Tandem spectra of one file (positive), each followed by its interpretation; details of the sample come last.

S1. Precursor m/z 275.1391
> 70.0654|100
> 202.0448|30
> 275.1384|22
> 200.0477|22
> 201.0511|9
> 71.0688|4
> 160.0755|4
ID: Ion C15H19N2O3+, likely [M+H]+ of C15H18N2O3; structure open. RT = 137 s.
Fragment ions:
m/z 70.0654 C4H8N+
m/z 160.0755 C10H10NO+
m/z 200.0477 C12H8O3+•
m/z 275.1384 C15H19N2O3+ precursor
Structure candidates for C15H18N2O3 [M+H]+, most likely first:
O=C(O)C1Cc2ccccc2CN1C(=O)C1CCCN1, p=32%
O=C(NC1(C(=O)O)Cc2ccccc2C1)C1CCCN1 (in silico), p=5%
O=C(O)C1c2ccccc2CCN1C(=O)C1CCCN1, p=4%
something else, p=59%

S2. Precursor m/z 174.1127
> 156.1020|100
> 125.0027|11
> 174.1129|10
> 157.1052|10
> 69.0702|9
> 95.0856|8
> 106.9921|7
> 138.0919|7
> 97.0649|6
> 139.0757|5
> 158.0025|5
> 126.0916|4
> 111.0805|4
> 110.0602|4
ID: Ion C8H16NO3+, likely [M+H]+ of C8H15NO3; structure open. RT = 110 s.
Fragment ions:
m/z 69.0702 C5H9+
m/z 95.0856 C7H11+ (CH5NO3 lost)
m/z 97.0649 C6H9O+ (C2H7NO2 lost)
m/z 138.0919 C8H12NO+ (2 H2O lost)
m/z 139.0757 C8H11O2+ (H2O + NH3 lost)
m/z 156.1020 C8H14NO2+ (H2O lost)
m/z 174.1129 C8H16NO3+ precursor
Structure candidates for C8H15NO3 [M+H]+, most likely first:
8-amino-3-oxooctanoic acid, NCCCCCC(=O)CC(=O)O, p=10%
something else, p=90%

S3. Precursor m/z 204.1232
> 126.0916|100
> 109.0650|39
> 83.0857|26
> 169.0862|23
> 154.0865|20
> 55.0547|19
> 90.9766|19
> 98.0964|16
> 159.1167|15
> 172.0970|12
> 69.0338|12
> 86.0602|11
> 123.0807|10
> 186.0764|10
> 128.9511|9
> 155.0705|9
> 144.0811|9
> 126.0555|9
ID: Composition C9H18NO4+; not identified further. RT = 112 s.
Fragment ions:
m/z 55.0547 C4H7+
m/z 69.0338 C4H5O+
m/z 83.0857 C6H11+
m/z 86.0602 C4H8NO+
m/z 98.0964 C6H12N+
m/z 109.0650 C7H9O+ (C2H9NO3 lost)
m/z 123.0807 C8H11O+ (CH7NO3 lost)
m/z 126.0555 C6H8NO2+ (C3H10O2 lost)
m/z 126.0916 C7H12NO+ (C2H6O3 lost)
m/z 154.0865 C8H12NO2+ (CH6O2 lost)
m/z 155.0705 C8H11O3+ (CH7NO lost)
m/z 169.0862 C9H13O3+ (H2O + NH3 lost)
m/z 172.0970 C8H14NO3+ (CH4O lost)

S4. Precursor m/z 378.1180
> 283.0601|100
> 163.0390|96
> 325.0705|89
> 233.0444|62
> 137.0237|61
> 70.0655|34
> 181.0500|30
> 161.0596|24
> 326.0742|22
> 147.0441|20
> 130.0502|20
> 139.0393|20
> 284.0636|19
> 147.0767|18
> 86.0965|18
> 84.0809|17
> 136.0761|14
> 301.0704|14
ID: Composition C18H20NO8+; not identified further. RT = 134 s.
Fragment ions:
m/z 137.0237 C7H5O3+
m/z 139.0393 C7H7O3+
m/z 147.0441 C9H7O2+
m/z 161.0596 C10H9O2+
m/z 163.0390 C9H7O3+
m/z 181.0500 C9H9O4+
m/z 233.0444 C12H9O5+
m/z 283.0601 C16H11O5+ (C2H9NO3 lost)
m/z 301.0704 C16H13O6+ (C2H7NO2 lost)
m/z 325.0705 C18H13O6+ (2 H2O + NH3 lost)

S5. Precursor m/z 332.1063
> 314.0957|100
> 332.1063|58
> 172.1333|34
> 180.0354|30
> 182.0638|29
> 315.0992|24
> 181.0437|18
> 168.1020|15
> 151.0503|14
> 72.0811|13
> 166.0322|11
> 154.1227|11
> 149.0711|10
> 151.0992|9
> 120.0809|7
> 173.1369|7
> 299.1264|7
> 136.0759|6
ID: Composition C16H18N3O3S+; not identified further. RT = 141 s.
Fragment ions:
m/z 72.0811 C4H10N+
m/z 120.0809 C8H10N+
m/z 136.0759 C8H10NO+
m/z 149.0711 C8H9N2O+
m/z 151.0503 C7H7N2O2+
m/z 166.0322 C8H8NOS+
m/z 168.1020 C9H14NO2+
m/z 180.0354 C8H8N2OS+•
m/z 181.0437 C8H9N2OS+
m/z 182.0638 C9H12NOS+
m/z 314.0957 C16H16N3O2S+ (H2O lost)
m/z 332.1063 C16H18N3O3S+ precursor

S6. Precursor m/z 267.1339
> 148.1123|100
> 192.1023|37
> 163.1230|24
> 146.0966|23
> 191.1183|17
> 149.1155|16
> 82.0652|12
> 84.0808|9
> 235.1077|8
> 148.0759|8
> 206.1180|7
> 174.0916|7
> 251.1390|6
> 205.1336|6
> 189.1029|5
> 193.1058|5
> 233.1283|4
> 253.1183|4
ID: Best ion formula, uncertain: C13H19N2O4+. RT = 135 s.
Fragment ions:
m/z 82.0652 C5H8N+
m/z 84.0808 C5H10N+
m/z 146.0966 C10H12N+
m/z 148.0759 C9H10NO+
m/z 148.1123 C10H14N+
m/z 163.1230 C10H15N2+
m/z 174.0916 C11H12NO+ (C2H7NO3 lost)
m/z 189.1029 C11H13N2O+ (C2H6O3 lost)
m/z 191.1183 C11H15N2O+ (C2H4O3 lost)
m/z 192.1023 C11H14NO2+ (C2H5NO2 lost)
m/z 205.1336 C12H17N2O+ (CH2O3 lost)
m/z 206.1180 C12H16NO2+ (CH3NO2 lost)
m/z 235.1077 C12H15N2O3+ (CH4O lost)

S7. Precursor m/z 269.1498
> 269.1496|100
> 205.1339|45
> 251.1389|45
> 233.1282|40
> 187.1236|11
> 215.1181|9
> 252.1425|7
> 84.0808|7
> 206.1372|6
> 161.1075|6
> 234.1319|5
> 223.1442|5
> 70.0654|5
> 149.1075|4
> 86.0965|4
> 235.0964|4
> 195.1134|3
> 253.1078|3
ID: Ion C13H21N2O4+, likely [M+H]+ of C13H20N2O4; structure open. RT = 133 s.
Fragment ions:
m/z 70.0654 C4H8N+
m/z 84.0808 C5H10N+
m/z 86.0965 C5H12N+
m/z 149.1075 C9H13N2+
m/z 161.1075 C10H13N2+
m/z 187.1236 C12H15N2+ (CH6O4 lost)
m/z 195.1134 C10H15N2O2+ (C3H6O2 lost)
m/z 205.1339 C12H17N2O+ (CH2O2 + H2O lost)
m/z 215.1181 C13H15N2O+ (3 H2O lost)
m/z 223.1442 C12H19N2O2+ (CH2O2 lost)
m/z 233.1282 C13H17N2O2+ (2 H2O lost)
m/z 251.1389 C13H19N2O3+ (H2O lost)
m/z 269.1496 C13H21N2O4+ precursor

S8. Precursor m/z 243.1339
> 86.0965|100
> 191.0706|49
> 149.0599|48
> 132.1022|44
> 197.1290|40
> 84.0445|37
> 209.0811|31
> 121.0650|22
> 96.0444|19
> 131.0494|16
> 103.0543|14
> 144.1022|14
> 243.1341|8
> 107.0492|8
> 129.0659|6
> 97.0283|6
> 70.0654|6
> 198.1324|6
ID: Composition C11H19N2O4+; not identified further. RT = 139 s.
Fragment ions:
m/z 70.0654 C4H8N+
m/z 84.0445 C4H6NO+
m/z 86.0965 C5H12N+
m/z 96.0444 C5H6NO+
m/z 97.0283 C5H5O2+
m/z 103.0543 C8H7+
m/z 107.0492 C7H7O+
m/z 121.0650 C8H9O+
m/z 129.0659 C5H9N2O2+
m/z 131.0494 C9H7O+
m/z 132.1022 C6H14NO2+
m/z 144.1022 C7H14NO2+ (C4H5NO2 lost)
m/z 149.0599 C9H9O2+ (C2H10N2O2 lost)
m/z 197.1290 C10H17N2O2+ (CH2O2 lost)
m/z 243.1341 C11H19N2O4+ precursor

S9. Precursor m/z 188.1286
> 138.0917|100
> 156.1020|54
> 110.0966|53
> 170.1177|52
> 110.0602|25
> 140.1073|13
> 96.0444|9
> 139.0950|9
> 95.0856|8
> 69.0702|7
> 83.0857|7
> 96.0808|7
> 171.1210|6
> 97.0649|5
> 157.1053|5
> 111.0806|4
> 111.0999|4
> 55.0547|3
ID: Ion C9H18NO3+, likely [M+H]+ of C9H17NO3; structure open. RT = 131 s.
Fragment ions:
m/z 69.0702 C5H9+
m/z 83.0857 C6H11+
m/z 95.0856 C7H11+ (C2H7NO3 lost)
m/z 96.0444 C5H6NO+ (C4H12O2 lost)
m/z 96.0808 C6H10N+ (C3H8O3 lost)
m/z 97.0649 C6H9O+ (C3H9NO2 lost)
m/z 110.0602 C6H8NO+ (C3H10O2 lost)
m/z 110.0966 C7H12N+ (C2H6O3 lost)
m/z 111.0806 C7H11O+ (C2H7NO2 lost)
m/z 138.0917 C8H12NO+ (CH6O2 lost)
m/z 140.1073 C8H14NO+ (CH4O2 lost)
m/z 156.1020 C8H14NO2+ (CH4O lost)
m/z 170.1177 C9H16NO2+ (H2O lost)

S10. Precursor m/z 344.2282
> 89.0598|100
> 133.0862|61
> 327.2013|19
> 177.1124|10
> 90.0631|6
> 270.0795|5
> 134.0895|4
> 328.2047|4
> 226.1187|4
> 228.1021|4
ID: heptaethylene glycol, OCCOCCOCCOCCOCCOCCOCCO; C14H30O8, [M+NH4]+. No standard was run. RT = 132 s.
Fragment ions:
m/z 89.0598 C4H9O2+ from *CCOCCO
m/z 133.0862 C6H13O3+ from *CCOCCOCCO
m/z 177.1124 C8H17O4+ from *CCOCCOCCOCCO
m/z 327.2013 C14H31O8+ (NH3 lost)
Structure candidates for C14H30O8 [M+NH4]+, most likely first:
heptaethylene glycol, OCCOCCOCCOCCOCCOCCOCCO, p=95%
something else, p=5%

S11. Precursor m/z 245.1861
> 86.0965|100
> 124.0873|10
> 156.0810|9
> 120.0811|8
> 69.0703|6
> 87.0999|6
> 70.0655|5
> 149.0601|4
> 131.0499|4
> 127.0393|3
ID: Ion C12H25N2O3+, likely [M+H]+ of C12H24N2O3; structure open. RT = 109 s.
Fragment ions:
m/z 69.0703 C5H9+
m/z 70.0655 C4H8N+
m/z 86.0965 C5H12N+
m/z 120.0811 C8H10N+

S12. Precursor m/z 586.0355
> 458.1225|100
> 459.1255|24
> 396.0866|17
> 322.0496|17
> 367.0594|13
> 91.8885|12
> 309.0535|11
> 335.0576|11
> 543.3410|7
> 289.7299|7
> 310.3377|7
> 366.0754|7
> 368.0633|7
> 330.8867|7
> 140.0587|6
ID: No annotation. RT = 130 s

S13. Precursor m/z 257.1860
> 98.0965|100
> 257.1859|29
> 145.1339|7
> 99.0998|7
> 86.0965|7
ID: Ion C13H25N2O3+, likely [M+H]+ of C13H24N2O3; structure open. RT = 117 s.
Fragment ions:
m/z 86.0965 C5H12N+
m/z 98.0965 C6H12N+
m/z 145.1339 C7H17N2O+
m/z 257.1859 C13H25N2O3+ precursor

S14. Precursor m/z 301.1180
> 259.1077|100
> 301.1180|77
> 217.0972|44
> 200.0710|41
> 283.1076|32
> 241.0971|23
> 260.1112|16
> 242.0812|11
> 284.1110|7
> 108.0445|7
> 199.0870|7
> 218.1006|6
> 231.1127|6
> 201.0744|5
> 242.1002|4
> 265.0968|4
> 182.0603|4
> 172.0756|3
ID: Composition C16H17N2O4+; not identified further. Likely class: Benzene and substituted derivatives. RT = 134 s.
Fragment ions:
m/z 108.0445 C6H6NO+
m/z 199.0870 C12H11N2O+
m/z 200.0710 C12H10NO2+
m/z 217.0972 C12H13N2O2+ (C4H4O2 lost)
m/z 231.1127 C13H15N2O2+ (C3H2O2 lost)
m/z 241.0971 C14H13N2O2+ (C2H4O2 lost)
m/z 242.0812 C14H12NO3+ (C2H5NO lost)
m/z 259.1077 C14H15N2O3+ (C2H2O lost)
m/z 265.0968 C16H13N2O2+ (2 H2O lost)
m/z 283.1076 C16H15N2O3+ (H2O lost)
m/z 301.1180 C16H17N2O4+ precursor

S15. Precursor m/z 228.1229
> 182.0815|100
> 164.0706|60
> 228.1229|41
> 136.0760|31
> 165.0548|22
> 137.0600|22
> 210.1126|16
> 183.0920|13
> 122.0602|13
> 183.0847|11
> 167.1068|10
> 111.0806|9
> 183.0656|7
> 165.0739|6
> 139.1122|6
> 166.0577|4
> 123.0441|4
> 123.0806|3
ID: Composition C11H18NO4+; not identified further. RT = 138 s.
Fragment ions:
m/z 111.0806 C7H11O+
m/z 122.0602 C7H8NO+
m/z 136.0760 C8H10NO+ (C3H8O3 lost)
m/z 137.0600 C8H9O2+ (C3H9NO2 lost)
m/z 139.1122 C9H15O+ (C2H3NO3 lost)
m/z 164.0706 C9H10NO2+ (C2H8O2 lost)
m/z 165.0548 C9H9O3+ (C2H9NO lost)
m/z 167.1068 C10H15O2+ (CH3NO2 lost)
m/z 182.0815 C9H12NO3+ (C2H6O lost)
m/z 183.0656 C9H11O4+ (C2H7N lost)
m/z 210.1126 C11H16NO3+ (H2O lost)
m/z 228.1229 C11H18NO4+ precursor

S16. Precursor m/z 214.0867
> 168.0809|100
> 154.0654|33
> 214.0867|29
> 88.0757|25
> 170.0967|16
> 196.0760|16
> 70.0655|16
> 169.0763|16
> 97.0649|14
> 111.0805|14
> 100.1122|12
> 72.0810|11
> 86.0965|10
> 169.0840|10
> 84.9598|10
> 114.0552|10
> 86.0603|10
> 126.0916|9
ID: Best ion formula, uncertain: C13H12NO2+. RT = 124 s.
Fragment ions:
m/z 114.0552 C5H8NO2+
m/z 154.0654 C11H8N+ (C2H4O2 lost)
m/z 168.0809 C12H10N+ (CH2O2 lost)
m/z 170.0967 C12H12N+ (CO2 lost)
m/z 196.0760 C13H10NO+ (H2O lost)
m/z 214.0867 C13H12NO2+ precursor

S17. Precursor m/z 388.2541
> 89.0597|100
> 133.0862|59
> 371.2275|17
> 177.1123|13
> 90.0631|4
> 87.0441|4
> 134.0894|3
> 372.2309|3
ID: Octaethylene glycol, OCCOCCOCCOCCOCCOCCOCCOCCO; C16H34O9, [M+NH4]+. No standard was run. RT = 143 s.
Fragment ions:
m/z 89.0597 C4H9O2+ from *CCOCCO
m/z 133.0862 C6H13O3+ from *CCOCCOCCO
m/z 177.1123 C8H17O4+ from *CCOCCOCCOCCO
m/z 371.2275 C16H35O9+ (NH3 lost)
Structure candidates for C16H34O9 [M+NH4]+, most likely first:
Octaethylene glycol, OCCOCCOCCOCCOCCOCCOCCOCCO, p=90%
something else, p=10%

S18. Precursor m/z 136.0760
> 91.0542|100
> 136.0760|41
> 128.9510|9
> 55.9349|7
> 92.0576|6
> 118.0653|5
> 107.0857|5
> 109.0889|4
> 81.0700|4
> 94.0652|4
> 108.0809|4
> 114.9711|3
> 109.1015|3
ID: Composition C8H10NO+; not identified further. Likely class: Benzene and substituted derivatives. RT = 109 s.
Fragment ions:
m/z 91.0542 C7H7+ (CH3NO lost)
m/z 118.0653 C8H8N+ (H2O lost)
m/z 136.0760 C8H10NO+ precursor

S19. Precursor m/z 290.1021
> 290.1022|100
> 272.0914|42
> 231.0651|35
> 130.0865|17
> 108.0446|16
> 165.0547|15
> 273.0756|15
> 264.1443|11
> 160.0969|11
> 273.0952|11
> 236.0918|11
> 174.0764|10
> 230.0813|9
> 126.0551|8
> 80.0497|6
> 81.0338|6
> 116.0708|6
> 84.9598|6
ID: Best ion formula, uncertain: C15H16NO5+. RT = 107 s.
Fragment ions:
m/z 80.0497 C5H6N+
m/z 81.0338 C5H5O+
m/z 108.0446 C6H6NO+
m/z 116.0708 C5H10NO2+
m/z 126.0551 C6H8NO2+
m/z 165.0547 C9H9O3+
m/z 174.0764 C7H12NO4+
m/z 230.0813 C13H12NO3+ (C2H4O2 lost)
m/z 231.0651 C13H11O4+ (C2H5NO lost)
m/z 236.0918 C12H14NO4+ (C3H2O lost)
m/z 272.0914 C15H14NO4+ (H2O lost)
m/z 273.0756 C15H13O5+ (NH3 lost)
m/z 290.1022 C15H16NO5+ precursor

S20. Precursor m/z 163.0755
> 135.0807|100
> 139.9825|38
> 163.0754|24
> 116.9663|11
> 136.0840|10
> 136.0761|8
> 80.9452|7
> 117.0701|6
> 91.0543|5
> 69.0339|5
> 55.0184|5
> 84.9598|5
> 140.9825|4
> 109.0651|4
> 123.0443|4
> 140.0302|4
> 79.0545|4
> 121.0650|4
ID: Composition C10H11O2+; not identified further. RT = 145 s.
Fragment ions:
m/z 55.0184 C3H3O+
m/z 69.0339 C4H5O+ (C6H6O lost)
m/z 91.0543 C7H7+ (C3H4O2 lost)
m/z 109.0651 C7H9O+ (C3H2O lost)
m/z 117.0701 C9H9+ (CH2O2 lost)
m/z 123.0443 C7H7O2+ (C3H4 lost)
m/z 135.0807 C9H11O+ (CO lost)
m/z 163.0754 C10H11O2+ precursor

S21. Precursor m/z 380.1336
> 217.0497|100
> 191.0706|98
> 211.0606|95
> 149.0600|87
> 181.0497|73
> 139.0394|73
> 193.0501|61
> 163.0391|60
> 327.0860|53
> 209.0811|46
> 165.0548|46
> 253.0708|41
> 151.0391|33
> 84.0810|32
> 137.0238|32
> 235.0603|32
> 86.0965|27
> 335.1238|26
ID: Composition C18H22NO8+; not identified further. RT = 145 s.
Fragment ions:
m/z 137.0238 C7H5O3+
m/z 139.0394 C7H7O3+
m/z 149.0600 C9H9O2+
m/z 151.0391 C8H7O3+
m/z 163.0391 C9H7O3+
m/z 165.0548 C9H9O3+
m/z 181.0497 C9H9O4+
m/z 191.0706 C11H11O3+
m/z 193.0501 C10H9O4+
m/z 209.0811 C11H13O4+
m/z 211.0606 C10H11O5+
m/z 217.0497 C12H9O4+
m/z 235.0603 C12H11O5+
m/z 253.0708 C12H13O6+
m/z 327.0860 C18H15O6+ (2 H2O + NH3 lost)

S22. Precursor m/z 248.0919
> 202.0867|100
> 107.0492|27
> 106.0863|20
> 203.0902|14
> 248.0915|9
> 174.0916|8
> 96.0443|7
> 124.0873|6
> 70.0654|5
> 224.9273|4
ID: Best ion formula, uncertain: C13H14NO4+. RT = 133 s.
Fragment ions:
m/z 70.0654 C4H8N+
m/z 96.0443 C5H6NO+
m/z 107.0492 C7H7O+
m/z 174.0916 C11H12NO+ (C2H2O3 lost)
m/z 202.0867 C12H12NO2+ (CH2O2 lost)
m/z 248.0915 C13H14NO4+ precursor

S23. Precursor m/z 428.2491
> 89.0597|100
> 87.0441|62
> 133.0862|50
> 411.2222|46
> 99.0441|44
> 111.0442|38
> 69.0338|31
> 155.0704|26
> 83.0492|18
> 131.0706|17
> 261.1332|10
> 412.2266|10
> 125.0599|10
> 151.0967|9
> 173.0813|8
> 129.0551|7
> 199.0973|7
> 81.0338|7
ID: Ion C18H38NO10+, likely [M+NH4]+ of C18H34O10; structure open. RT = 142 s.
Fragment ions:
m/z 69.0338 C4H5O+
m/z 81.0338 C5H5O+
m/z 83.0492 C5H7O+
m/z 87.0441 C4H7O2+
m/z 89.0597 C4H9O2+
m/z 99.0441 C5H7O2+
m/z 111.0442 C6H7O2+
m/z 125.0599 C7H9O2+
m/z 129.0551 C6H9O3+
m/z 131.0706 C6H11O3+
m/z 133.0862 C6H13O3+
m/z 151.0967 C6H15O4+
m/z 155.0704 C8H11O3+
m/z 173.0813 C8H13O4+
m/z 199.0973 C10H15O4+
m/z 411.2222 C18H35O10+ (NH3 lost)

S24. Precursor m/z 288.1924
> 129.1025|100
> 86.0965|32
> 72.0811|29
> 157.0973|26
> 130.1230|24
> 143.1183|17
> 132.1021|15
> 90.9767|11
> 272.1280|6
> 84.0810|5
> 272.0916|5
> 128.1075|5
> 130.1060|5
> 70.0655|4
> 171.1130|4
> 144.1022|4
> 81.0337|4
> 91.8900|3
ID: Ion C13H26N3O4+, likely [M+H]+ of C13H25N3O4; structure open. RT = 127 s.
Fragment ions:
m/z 70.0655 C4H8N+
m/z 72.0811 C4H10N+
m/z 84.0810 C5H10N+
m/z 86.0965 C5H12N+
m/z 128.1075 C7H14NO+
m/z 129.1025 C6H13N2O+
m/z 130.1230 C7H16NO+
m/z 132.1021 C6H14NO2+
m/z 143.1183 C7H15N2O+
m/z 157.0973 C7H13N2O2+
m/z 171.1130 C8H15N2O2+
Structure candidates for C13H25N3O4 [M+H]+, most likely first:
Gly-Val-Leu, CC(C)CC(NC(=O)C(NC(=O)CN)C(C)C)C(=O)O, p=32%
Gly-Val-Ile, CCC(C)C(NC(=O)C(NC(=O)CN)C(C)C)C(=O)O, p=7%
something else, p=61%

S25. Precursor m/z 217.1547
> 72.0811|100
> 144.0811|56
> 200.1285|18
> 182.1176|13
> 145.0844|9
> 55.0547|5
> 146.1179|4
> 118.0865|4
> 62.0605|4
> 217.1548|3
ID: Ion C10H21N2O3+, likely [M+H]+ of C10H20N2O3; structure open. RT = 119 s.
Fragment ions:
m/z 55.0547 C4H7+
m/z 72.0811 C4H10N+
m/z 118.0865 C5H12NO2+ (C5H9NO lost)
m/z 146.1179 C7H16NO2+ (C3H5NO lost)
m/z 182.1176 C10H16NO2+ (H2O + NH3 lost)
m/z 200.1285 C10H18NO3+ (NH3 lost)
m/z 217.1548 C10H21N2O3+ precursor

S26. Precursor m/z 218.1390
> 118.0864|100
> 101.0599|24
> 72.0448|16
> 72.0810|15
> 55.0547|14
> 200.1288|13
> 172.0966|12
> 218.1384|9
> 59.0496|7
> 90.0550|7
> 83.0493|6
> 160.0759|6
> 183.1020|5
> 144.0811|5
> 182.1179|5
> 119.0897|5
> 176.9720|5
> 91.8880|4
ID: Composition C10H20NO4+; not identified further. RT = 125 s.
Fragment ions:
m/z 55.0547 C4H7+
m/z 59.0496 C3H7O+
m/z 72.0448 C3H6NO+
m/z 72.0810 C4H10N+
m/z 83.0493 C5H7O+
m/z 90.0550 C3H8NO2+
m/z 101.0599 C5H9O2+
m/z 118.0864 C5H12NO2+
m/z 172.0966 C8H14NO3+ (C2H6O lost)
m/z 182.1179 C10H16NO2+ (2 H2O lost)
m/z 183.1020 C10H15O3+ (H2O + NH3 lost)
m/z 200.1288 C10H18NO3+ (H2O lost)
m/z 218.1384 C10H20NO4+ precursor

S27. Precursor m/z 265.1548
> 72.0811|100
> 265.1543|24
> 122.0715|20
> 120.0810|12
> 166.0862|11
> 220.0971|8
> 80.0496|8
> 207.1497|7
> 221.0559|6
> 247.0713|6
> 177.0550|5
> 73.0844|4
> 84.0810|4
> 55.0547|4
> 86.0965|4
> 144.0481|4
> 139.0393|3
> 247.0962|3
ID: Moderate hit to Valylphenylalanine, CC(C)C(N)C(=O)NC(Cc1ccccc1)C(=O)O; C14H20N2O3 as [M+H]+. The formula is firmer than the structure. RT = 117 s.
Fragment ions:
m/z 55.0547 C4H7+
m/z 72.0811 C4H10N+
m/z 84.0810 C5H10N+
m/z 86.0965 C5H12N+
m/z 120.0810 C8H10N+
m/z 166.0862 C9H12NO2+ (C5H9NO lost)
m/z 265.1543 C14H21N2O3+ precursor

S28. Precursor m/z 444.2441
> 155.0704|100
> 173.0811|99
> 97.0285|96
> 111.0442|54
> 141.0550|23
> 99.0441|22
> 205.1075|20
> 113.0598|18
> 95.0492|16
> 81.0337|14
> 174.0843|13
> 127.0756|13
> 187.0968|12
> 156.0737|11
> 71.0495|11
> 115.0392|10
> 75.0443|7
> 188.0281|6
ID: Ion C18H38NO11+, likely [M+NH4]+ of C18H34O11; structure open. RT = 115 s.
Fragment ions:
m/z 71.0495 C4H7O+
m/z 75.0443 C3H7O2+
m/z 81.0337 C5H5O+
m/z 95.0492 C6H7O+
m/z 97.0285 C5H5O2+
m/z 99.0441 C5H7O2+
m/z 111.0442 C6H7O2+
m/z 113.0598 C6H9O2+
m/z 115.0392 C5H7O3+
m/z 127.0756 C7H11O2+
m/z 141.0550 C7H9O3+
m/z 155.0704 C8H11O3+
m/z 173.0811 C8H13O4+
m/z 187.0968 C9H15O4+
m/z 205.1075 C9H17O5+
Structure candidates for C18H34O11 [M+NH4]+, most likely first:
COCC1OC(OC2C(COC)OC(O)C(OC)C2OC)C(OC)C(OC)C1O, p=27%
COCC1OC(OC2C(CO)OC(O)C(OC)C2OC)C(OC)C(OC)C1OC, p=6%
something else, p=67%

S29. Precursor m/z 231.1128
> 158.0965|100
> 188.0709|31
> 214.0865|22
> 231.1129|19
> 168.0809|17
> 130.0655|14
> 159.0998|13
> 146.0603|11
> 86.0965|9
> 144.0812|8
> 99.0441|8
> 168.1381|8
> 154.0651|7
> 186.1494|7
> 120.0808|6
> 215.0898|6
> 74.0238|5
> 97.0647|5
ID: Formula C13H14N2O2, ion [M+H]+. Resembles Tetrahydroharman-3-carboxylic acid (CC1NC(C(=O)O)Cc2c1[nH]c1ccccc21) but not peak for peak; possibly an isomer. RT = 141 s.
Fragment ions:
m/z 74.0238 C2H4NO2+
m/z 130.0655 C9H8N+
m/z 144.0812 C10H10N+ (C3H5NO2 lost)
m/z 146.0603 C9H8NO+ (C4H7NO lost)
m/z 154.0651 C11H8N+ (C2H7NO2 lost)
m/z 158.0965 C11H12N+ (C2H3NO2 lost)
m/z 168.0809 C12H10N+ (CH5NO2 lost)
m/z 188.0709 C11H10NO2+ (C2H5N lost)
m/z 214.0865 C13H12NO2+ (NH3 lost)
m/z 231.1129 C13H15N2O2+ precursor

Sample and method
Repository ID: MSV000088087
